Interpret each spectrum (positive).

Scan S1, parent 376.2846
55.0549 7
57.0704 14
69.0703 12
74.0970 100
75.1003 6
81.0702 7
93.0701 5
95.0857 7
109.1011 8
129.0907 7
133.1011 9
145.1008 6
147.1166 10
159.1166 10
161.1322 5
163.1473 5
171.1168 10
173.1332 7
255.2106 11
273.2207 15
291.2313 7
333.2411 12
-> Ion formula C23H38NO3+; adduct and structure open. Estimated probability 0.99. Eluted at 505 s.
Assigned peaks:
- 55.0549: C4H7+
- 57.0704: C4H9+
- 69.0703: C5H9+
- 74.0970: C4H12N+
- 81.0702: C6H9+
- 93.0701: C7H9+
- 95.0857: C7H11+
- 109.1011: C8H13+
- 129.0907: C7H13O2+
- 133.1011: C10H13+
- 145.1008: C11H13+
- 147.1166: C11H15+
- 159.1166: C12H15+
- 161.1322: C12H17+
- 171.1168: C13H15+
- 173.1332: C13H17+
- 255.2106: C19H27+

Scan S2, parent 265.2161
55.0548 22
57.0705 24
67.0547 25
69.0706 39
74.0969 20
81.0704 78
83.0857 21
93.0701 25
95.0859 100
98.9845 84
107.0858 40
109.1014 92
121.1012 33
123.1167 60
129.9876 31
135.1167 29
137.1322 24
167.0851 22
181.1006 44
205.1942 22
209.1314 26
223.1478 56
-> Ion formula C17H29O2+; adduct and structure open. Estimated probability 1.00. Eluted at 555 s.
Assigned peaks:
- 55.0548: C4H7+
- 57.0705: C4H9+
- 67.0547: C5H7+
- 69.0706: C5H9+
- 81.0704: C6H9+
- 83.0857: C6H11+
- 93.0701: C7H9+
- 95.0859: C7H11+
- 107.0858: C8H11+
- 109.1014: C8H13+
- 121.1012: C9H13+
- 123.1167: C9H15+
- 135.1167: C10H15+
- 137.1322: C10H17+

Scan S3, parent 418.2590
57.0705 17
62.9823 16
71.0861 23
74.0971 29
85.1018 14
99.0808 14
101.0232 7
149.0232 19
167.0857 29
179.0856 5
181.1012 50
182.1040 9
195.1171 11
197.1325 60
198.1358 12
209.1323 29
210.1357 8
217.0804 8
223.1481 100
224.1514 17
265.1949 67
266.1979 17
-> Ion formula C24H36NO5+; adduct and structure open. Estimated probability 0.99. Eluted at 538 s.
Assigned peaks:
- 57.0705: C4H9+
- 71.0861: C5H11+
- 85.1018: C6H13+
- 99.0808: C6H11O+
- 101.0232: C4H5O3+
- 149.0232: C8H5O3+
- 167.0857: C13H11+
- 179.0856: C14H11+
- 181.1012: C14H13+
- 195.1171: C15H15+
- 197.1325: C15H17+
- 209.1323: C16H17+
- 223.1481: C17H19+
- 265.1949: C20H25+

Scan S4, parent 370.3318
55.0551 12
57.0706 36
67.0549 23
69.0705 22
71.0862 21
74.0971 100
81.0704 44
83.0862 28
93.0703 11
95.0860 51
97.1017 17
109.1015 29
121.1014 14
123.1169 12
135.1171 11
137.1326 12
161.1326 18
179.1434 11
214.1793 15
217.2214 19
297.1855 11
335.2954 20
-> Ion formula C22H44NO3+; adduct and structure open. Estimated probability 1.00. Eluted at 562 s.
Assigned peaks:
- 55.0551: C4H7+
- 57.0706: C4H9+
- 67.0549: C5H7+
- 69.0705: C5H9+
- 71.0862: C5H11+
- 81.0704: C6H9+
- 83.0862: C6H11+
- 93.0703: C7H9+
- 95.0860: C7H11+
- 97.1017: C7H13+
- 109.1015: C8H13+
- 121.1014: C9H13+
- 123.1169: C9H15+
- 135.1171: C10H15+
- 137.1326: C10H17+
- 161.1326: C12H17+
- 179.1434: C12H19O+
- 335.2954: C22H39O2+ (loss of H2O + NH3)

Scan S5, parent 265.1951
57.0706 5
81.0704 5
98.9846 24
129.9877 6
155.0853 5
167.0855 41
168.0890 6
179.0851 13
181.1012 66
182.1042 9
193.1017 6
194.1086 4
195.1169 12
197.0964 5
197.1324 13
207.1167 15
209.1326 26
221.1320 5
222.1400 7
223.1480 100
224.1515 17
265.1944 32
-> Ion formula C20H25+; adduct and structure open. Estimated probability 1.00. Eluted at 549 s.
Assigned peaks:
- 57.0706: C4H9+
- 81.0704: C6H9+
- 155.0853: C12H11+
- 167.0855: C13H11+ (loss of C7H14)
- 179.0851: C14H11+ (loss of C6H14)
- 181.1012: C14H13+ (loss of C6H12)
- 193.1017: C15H13+ (loss of C5H12)
- 195.1169: C15H15+ (loss of C5H10)
- 197.1324: C15H17+ (loss of C5H8)
- 207.1167: C16H15+ (loss of C4H10)
- 209.1326: C16H17+ (loss of C4H8)
- 221.1320: C17H17+ (loss of C3H8)
- 223.1480: C17H19+ (loss of C3H6)
- 265.1944: C20H25+ (precursor)

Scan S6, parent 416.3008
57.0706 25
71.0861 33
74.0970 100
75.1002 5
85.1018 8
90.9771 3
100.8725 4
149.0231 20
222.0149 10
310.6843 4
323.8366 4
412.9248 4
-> Ion formula C22H42NO6+; adduct and structure open. Estimated probability 0.92. Eluted at 490 s.
Assigned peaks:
- 57.0706: C4H9+
- 71.0861: C5H11+
- 74.0970: C4H12N+
- 85.1018: C6H13+
- 149.0231: C8H5O3+

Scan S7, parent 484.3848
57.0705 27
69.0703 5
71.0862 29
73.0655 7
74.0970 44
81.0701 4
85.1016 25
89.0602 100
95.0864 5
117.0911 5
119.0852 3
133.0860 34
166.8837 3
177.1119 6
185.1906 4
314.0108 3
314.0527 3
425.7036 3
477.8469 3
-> Ion formula C24H54NO8+; adduct and structure open. Likely class: Organooxygen compounds. Estimated probability 0.92. Eluted at 535 s.
Assigned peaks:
- 57.0705: C4H9+
- 69.0703: C5H9+
- 71.0862: C5H11+
- 73.0655: C4H9O+
- 85.1016: C6H13+
- 89.0602: C4H9O2+
- 95.0864: C7H11+
- 117.0911: C6H13O2+
- 133.0860: C6H13O3+
- 177.1119: C8H17O4+

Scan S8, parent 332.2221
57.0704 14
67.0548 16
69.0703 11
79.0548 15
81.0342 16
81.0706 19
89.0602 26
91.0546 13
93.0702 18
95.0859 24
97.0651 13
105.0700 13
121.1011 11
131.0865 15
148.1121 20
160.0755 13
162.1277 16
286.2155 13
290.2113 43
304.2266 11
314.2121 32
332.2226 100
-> Ion formula C20H30NO3+; adduct and structure open. Estimated probability 0.98. Eluted at 538 s.
Assigned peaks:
- 57.0704: C4H9+
- 67.0548: C5H7+
- 69.0703: C5H9+
- 79.0548: C6H7+
- 81.0342: C5H5O+
- 81.0706: C6H9+
- 91.0546: C7H7+
- 93.0702: C7H9+
- 95.0859: C7H11+
- 97.0651: C6H9O+
- 105.0700: C8H9+
- 121.1011: C9H13+
- 131.0865: C10H11+
- 148.1121: C10H14N+
- 160.0755: C10H10NO+
- 162.1277: C11H16N+
- 290.2113: C18H28NO2+ (loss of C2H2O)
- 314.2121: C20H28NO2+ (loss of H2O)
- 332.2226: C20H30NO3+ (precursor)

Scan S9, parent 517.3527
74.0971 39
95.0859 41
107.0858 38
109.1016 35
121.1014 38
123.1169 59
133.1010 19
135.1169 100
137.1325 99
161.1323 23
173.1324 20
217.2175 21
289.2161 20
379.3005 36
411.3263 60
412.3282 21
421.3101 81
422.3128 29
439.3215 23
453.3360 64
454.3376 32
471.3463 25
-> Likely formula C31H48O6 ([M+H]+, ion C31H49O6+). Estimated probability 0.96. Eluted at 481 s.
Assigned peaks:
- 95.0859: C7H11+
- 107.0858: C8H11+
- 109.1016: C8H13+
- 121.1014: C9H13+
- 123.1169: C9H15+
- 133.1010: C10H13+
- 135.1169: C10H15+
- 137.1325: C10H17+
- 161.1323: C12H17+
- 173.1324: C13H17+
- 217.2175: C13H29O2+
- 289.2161: C19H29O2+
- 379.3005: C27H39O+
- 411.3263: C28H43O2+
- 421.3101: C29H41O2+ (loss of C2H8O4)
- 439.3215: C29H43O3+ (loss of C2H6O3)
- 453.3360: C30H45O3+ (loss of CH2O2 + H2O)

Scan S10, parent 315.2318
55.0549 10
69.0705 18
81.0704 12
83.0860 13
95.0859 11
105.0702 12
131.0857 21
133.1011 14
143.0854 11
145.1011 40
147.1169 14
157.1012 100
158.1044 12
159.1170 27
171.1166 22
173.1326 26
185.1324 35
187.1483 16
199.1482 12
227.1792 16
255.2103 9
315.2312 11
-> Ion formula C21H31O2+; adduct and structure open. Estimated probability 1.00. Eluted at 484 s.
Assigned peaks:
- 55.0549: C4H7+
- 69.0705: C5H9+
- 81.0704: C6H9+
- 83.0860: C6H11+
- 95.0859: C7H11+
- 105.0702: C8H9+
- 131.0857: C10H11+
- 133.1011: C10H13+
- 143.0854: C11H11+
- 145.1011: C11H13+
- 147.1169: C11H15+
- 157.1012: C12H13+
- 159.1170: C12H15+
- 171.1166: C13H15+
- 173.1326: C13H17+
- 185.1324: C14H17+
- 187.1483: C14H19+
- 199.1482: C15H19+
- 227.1792: C17H23+ (loss of C4H8O2)
- 255.2103: C19H27+ (loss of C2H4O2)
- 315.2312: C21H31O2+ (precursor)

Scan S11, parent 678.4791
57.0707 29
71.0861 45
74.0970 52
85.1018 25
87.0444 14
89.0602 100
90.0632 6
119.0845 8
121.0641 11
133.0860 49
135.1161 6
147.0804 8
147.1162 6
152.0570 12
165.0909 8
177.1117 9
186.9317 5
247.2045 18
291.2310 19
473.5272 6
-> Ion formula C35H68NO11+; adduct and structure open. Likely class: Phenol ethers. Estimated probability 0.99. Eluted at 565 s.
Assigned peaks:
- 57.0707: C4H9+
- 71.0861: C5H11+
- 85.1018: C6H13+
- 87.0444: C4H7O2+
- 89.0602: C4H9O2+
- 121.0641: C8H9O+
- 133.0860: C6H13O3+
- 135.1161: C10H15+
- 147.0804: C10H11O+
- 147.1162: C11H15+
- 165.0909: C10H13O2+
- 177.1117: C8H17O4+

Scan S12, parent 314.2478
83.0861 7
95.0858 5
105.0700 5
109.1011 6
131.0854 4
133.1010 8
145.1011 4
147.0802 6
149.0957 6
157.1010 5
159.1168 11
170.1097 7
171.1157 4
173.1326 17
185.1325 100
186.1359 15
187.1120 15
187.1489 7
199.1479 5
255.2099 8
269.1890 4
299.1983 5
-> Ion formula C21H32NO+; adduct and structure open. Estimated probability 0.96. Eluted at 565 s.
Assigned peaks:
- 83.0861: C6H11+
- 95.0858: C7H11+
- 105.0700: C8H9+
- 109.1011: C8H13+
- 131.0854: C10H11+
- 133.1010: C10H13+
- 145.1011: C11H13+
- 147.0802: C10H11O+
- 149.0957: C10H13O+
- 157.1010: C12H13+
- 159.1168: C12H15+
- 173.1326: C13H17+
- 185.1325: C14H17+
- 187.1120: C13H15O+
- 187.1489: C14H19+
- 199.1479: C15H19+

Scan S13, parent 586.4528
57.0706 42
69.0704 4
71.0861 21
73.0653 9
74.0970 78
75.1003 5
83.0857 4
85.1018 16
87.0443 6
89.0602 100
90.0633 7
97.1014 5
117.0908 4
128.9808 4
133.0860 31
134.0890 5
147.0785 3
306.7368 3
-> Ion formula C29H64NO10+; adduct and structure open. Likely class: Organooxygen compounds. Estimated probability 1.00. Eluted at 556 s.
Assigned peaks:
- 57.0706: C4H9+
- 71.0861: C5H11+
- 73.0653: C4H9O+
- 85.1018: C6H13+
- 87.0443: C4H7O2+
- 89.0602: C4H9O2+
- 97.1014: C7H13+
- 117.0908: C6H13O2+
- 133.0860: C6H13O3+

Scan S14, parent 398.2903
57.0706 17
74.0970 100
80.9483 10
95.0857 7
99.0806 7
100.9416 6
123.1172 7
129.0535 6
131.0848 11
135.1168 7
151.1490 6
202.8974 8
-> Ion formula C22H40NO5+; adduct and structure open. Estimated probability 0.98. Eluted at 473 s.
Assigned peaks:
- 57.0706: C4H9+
- 74.0970: C4H12N+
- 95.0857: C7H11+
- 99.0806: C6H11O+
- 123.1172: C9H15+
- 135.1168: C10H15+
- 151.1490: C11H19+

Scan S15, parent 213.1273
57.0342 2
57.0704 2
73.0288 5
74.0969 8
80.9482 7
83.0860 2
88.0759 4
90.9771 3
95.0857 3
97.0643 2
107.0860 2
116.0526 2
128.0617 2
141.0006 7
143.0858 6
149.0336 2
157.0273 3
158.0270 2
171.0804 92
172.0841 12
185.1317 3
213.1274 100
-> Ion formula C15H17O+; adduct and structure open. May be an in-source fragment. Estimated probability 0.95. Eluted at 520 s.
Assigned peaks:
- 143.0858: C11H11+ (loss of C4H6O)
- 171.0804: C12H11O+ (loss of C3H6)
- 213.1274: C15H17O+ (precursor)

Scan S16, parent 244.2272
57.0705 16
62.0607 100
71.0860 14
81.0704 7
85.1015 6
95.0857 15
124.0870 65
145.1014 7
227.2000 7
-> Fragments are those of a N-acylethanolamine. Mass fits NAE 12:0, C14H29NO2, as [M+H]+. Branching and the place of the chain on the backbone are not determined. Eluted at 479 s.
Assigned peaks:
- 57.0705: C4H9+
- 62.0607: C2H8NO+
- 71.0860: C5H11+
- 81.0704: C6H9+
- 85.1015: C6H13+
- 95.0857: C7H11+

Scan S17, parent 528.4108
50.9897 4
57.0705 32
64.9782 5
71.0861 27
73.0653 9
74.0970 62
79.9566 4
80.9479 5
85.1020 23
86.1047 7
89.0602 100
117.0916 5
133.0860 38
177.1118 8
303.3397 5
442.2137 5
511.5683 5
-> Ion formula C26H58NO9+; adduct and structure open. Estimated probability 0.96. Eluted at 534 s.
Assigned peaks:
- 57.0705: C4H9+
- 71.0861: C5H11+
- 73.0653: C4H9O+
- 85.1020: C6H13+
- 89.0602: C4H9O2+
- 117.0916: C6H13O2+
- 133.0860: C6H13O3+
- 177.1118: C8H17O4+

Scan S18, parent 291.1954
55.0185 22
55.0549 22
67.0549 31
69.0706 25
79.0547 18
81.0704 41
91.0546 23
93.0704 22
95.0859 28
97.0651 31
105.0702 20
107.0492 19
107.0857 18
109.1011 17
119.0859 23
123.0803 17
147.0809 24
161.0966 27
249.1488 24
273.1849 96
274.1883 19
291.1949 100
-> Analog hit: FA 18:3;O2 | [M+H-H2O]+ | delta -2.0157 | -H2. (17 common, 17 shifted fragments) That gives C18H27O3+. The link is tentative. Eluted at 552 s.
Assigned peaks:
- 55.0185: C3H3O+
- 55.0549: C4H7+
- 67.0549: C5H7+
- 69.0706: C5H9+
- 79.0547: C6H7+
- 81.0704: C6H9+
- 91.0546: C7H7+
- 93.0704: C7H9+
- 95.0859: C7H11+
- 97.0651: C6H9O+
- 105.0702: C8H9+
- 107.0492: C7H7O+
- 107.0857: C8H11+
- 109.1011: C8H13+
- 119.0859: C9H11+
- 123.0803: C8H11O+
- 147.0809: C10H11O+
- 161.0966: C11H13O+
- 273.1849: C18H25O2+ (loss of H2O)
- 291.1949: C18H27O3+ (precursor)

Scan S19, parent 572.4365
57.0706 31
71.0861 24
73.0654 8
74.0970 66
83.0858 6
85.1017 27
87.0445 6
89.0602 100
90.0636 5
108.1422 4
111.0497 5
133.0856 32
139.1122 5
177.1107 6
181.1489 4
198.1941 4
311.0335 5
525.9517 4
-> Ion formula C28H62NO10+; adduct and structure open. Likely class: Organooxygen compounds. Estimated probability 1.00. Eluted at 533 s.
Assigned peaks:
- 57.0706: C4H9+
- 71.0861: C5H11+
- 73.0654: C4H9O+
- 83.0858: C6H11+
- 85.1017: C6H13+
- 87.0445: C4H7O2+
- 89.0602: C4H9O2+
- 133.0856: C6H13O3+
- 139.1122: C9H15O+

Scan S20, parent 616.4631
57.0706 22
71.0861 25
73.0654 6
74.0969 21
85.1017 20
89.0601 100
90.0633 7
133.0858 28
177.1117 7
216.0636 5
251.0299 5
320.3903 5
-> Ion formula C30H66NO11+; adduct and structure open. Likely class: Organooxygen compounds. Estimated probability 0.99. Eluted at 532 s.
Assigned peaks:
- 57.0706: C4H9+
- 71.0861: C5H11+
- 73.0654: C4H9O+
- 85.1017: C6H13+
- 89.0601: C4H9O2+
- 133.0858: C6H13O3+
- 177.1117: C8H17O4+

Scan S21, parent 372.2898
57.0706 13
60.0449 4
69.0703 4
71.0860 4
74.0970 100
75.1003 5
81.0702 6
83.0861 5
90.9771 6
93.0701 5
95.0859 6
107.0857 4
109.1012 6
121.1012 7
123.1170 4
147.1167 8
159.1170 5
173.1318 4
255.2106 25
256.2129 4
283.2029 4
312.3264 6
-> Ion formula C24H38NO2+; adduct and structure open. Estimated probability 0.98. Eluted at 557 s.
Assigned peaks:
- 57.0706: C4H9+
- 60.0449: C2H6NO+
- 74.0970: C4H12N+
- 81.0702: C6H9+
- 83.0861: C6H11+
- 93.0701: C7H9+
- 95.0859: C7H11+
- 107.0857: C8H11+
- 109.1012: C8H13+
- 121.1012: C9H13+
- 123.1170: C9H15+
- 147.1167: C11H15+
- 159.1170: C12H15+
- 255.2106: C19H27+

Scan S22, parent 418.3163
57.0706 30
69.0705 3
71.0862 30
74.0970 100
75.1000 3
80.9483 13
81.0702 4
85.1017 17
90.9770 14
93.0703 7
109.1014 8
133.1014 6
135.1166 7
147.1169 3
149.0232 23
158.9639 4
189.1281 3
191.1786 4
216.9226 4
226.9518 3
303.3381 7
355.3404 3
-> Ion formula C22H44NO6+; adduct and structure open. Estimated probability 1.00. Eluted at 564 s.
Assigned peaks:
- 57.0706: C4H9+
- 71.0862: C5H11+
- 74.0970: C4H12N+
- 81.0702: C6H9+
- 85.1017: C6H13+
- 93.0703: C7H9+
- 109.1014: C8H13+
- 133.1014: C10H13+
- 135.1166: C10H15+
- 149.0232: C8H5O3+

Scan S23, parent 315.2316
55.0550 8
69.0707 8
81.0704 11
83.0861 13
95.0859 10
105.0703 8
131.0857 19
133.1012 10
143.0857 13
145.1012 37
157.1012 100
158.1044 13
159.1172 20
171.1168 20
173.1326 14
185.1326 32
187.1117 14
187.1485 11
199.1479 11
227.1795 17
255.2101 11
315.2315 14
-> Ion formula C21H31O2+; adduct and structure open. Estimated probability 1.00. Eluted at 532 s.
Assigned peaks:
- 55.0550: C4H7+
- 69.0707: C5H9+
- 81.0704: C6H9+
- 83.0861: C6H11+
- 95.0859: C7H11+
- 105.0703: C8H9+
- 131.0857: C10H11+
- 133.1012: C10H13+
- 143.0857: C11H11+
- 145.1012: C11H13+
- 157.1012: C12H13+
- 159.1172: C12H15+
- 171.1168: C13H15+
- 173.1326: C13H17+
- 185.1326: C14H17+
- 187.1117: C13H15O+
- 187.1485: C14H19+
- 199.1479: C15H19+
- 227.1795: C17H23+ (loss of C4H8O2)
- 315.2315: C21H31O2+ (precursor)

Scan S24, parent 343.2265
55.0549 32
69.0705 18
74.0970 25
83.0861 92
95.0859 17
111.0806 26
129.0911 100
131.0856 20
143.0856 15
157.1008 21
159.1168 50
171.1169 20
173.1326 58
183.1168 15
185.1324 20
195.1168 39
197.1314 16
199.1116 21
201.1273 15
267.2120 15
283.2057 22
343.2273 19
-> Ion formula C22H31O3+; adduct and structure open. Estimated probability 1.00. Eluted at 484 s.
Assigned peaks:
- 55.0549: C4H7+
- 69.0705: C5H9+
- 83.0861: C6H11+
- 95.0859: C7H11+
- 111.0806: C7H11O+
- 129.0911: C7H13O2+
- 131.0856: C10H11+
- 143.0856: C11H11+
- 157.1008: C12H13+
- 159.1168: C12H15+
- 171.1169: C13H15+
- 173.1326: C13H17+
- 183.1168: C14H15+
- 185.1324: C14H17+
- 195.1168: C15H15+
- 199.1116: C14H15O+
- 201.1273: C14H17O+
- 267.2120: C20H27+ (loss of C2H4O3)
- 283.2057: C20H27O+ (loss of C2H4O2)
- 343.2273: C22H31O3+ (precursor)

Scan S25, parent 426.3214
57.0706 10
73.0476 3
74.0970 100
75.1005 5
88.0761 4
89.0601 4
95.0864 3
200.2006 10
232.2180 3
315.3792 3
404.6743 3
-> Ion formula C24H44NO5+; adduct and structure open. Estimated probability 0.99. Eluted at 505 s.
Assigned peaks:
- 57.0706: C4H9+
- 200.2006: C12H26NO+

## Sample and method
Source given for the study: environmental samples
Mass spectrometer: Q Exactive HF
Preparation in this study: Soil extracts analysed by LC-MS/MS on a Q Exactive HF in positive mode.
Material: forest soil
Method: positive mode LC-MS/MS, Q Exactive HF
Setting: forest
Data set: Tuebingen Forest Soil Meta-Metabolome
MassIVE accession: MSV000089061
